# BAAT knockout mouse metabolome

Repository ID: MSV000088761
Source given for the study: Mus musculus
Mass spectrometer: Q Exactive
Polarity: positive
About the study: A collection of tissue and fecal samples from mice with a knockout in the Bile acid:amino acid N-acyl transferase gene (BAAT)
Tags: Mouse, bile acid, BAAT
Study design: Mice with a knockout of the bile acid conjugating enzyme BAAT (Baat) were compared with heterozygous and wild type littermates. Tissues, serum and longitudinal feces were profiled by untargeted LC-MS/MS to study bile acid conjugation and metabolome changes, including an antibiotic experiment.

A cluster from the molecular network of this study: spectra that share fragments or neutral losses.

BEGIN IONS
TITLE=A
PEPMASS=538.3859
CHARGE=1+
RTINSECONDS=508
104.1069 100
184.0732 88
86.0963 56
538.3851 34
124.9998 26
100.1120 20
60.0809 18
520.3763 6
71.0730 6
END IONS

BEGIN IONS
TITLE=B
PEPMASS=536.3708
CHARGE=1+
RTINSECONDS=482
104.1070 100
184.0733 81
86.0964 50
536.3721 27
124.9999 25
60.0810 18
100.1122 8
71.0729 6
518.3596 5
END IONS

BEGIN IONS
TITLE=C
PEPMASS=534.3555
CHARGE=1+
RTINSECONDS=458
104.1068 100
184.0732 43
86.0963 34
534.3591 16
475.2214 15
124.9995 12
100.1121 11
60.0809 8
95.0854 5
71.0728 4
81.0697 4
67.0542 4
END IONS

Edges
A vs B: delta m/z 2.0151, +H2
A vs C: delta m/z 4.0304, +H4

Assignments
A: Fragments: 184.0732 C5H15NO4P+, 124.9998 C2H6O4P+, 104.1069 C5H14NO+, 86.0963 C5H12N+. Lipid: LPC 19:0 (C27H56NO7P, [M+H]+). Branching and the place of the chain on the backbone are not determined.
B: Fragments are those of a lysophosphatidylcholine. Mass fits LPC 19:1, C27H54NO7P, as [M+H]+.
C: Assigned ions: 184.0732 C5H15NO4P+, 104.1068 C5H14NO+, 86.0963 C5H12N+. lysophosphatidylcholine; LPC 19:2; C27H52NO7P; [M+H]+.
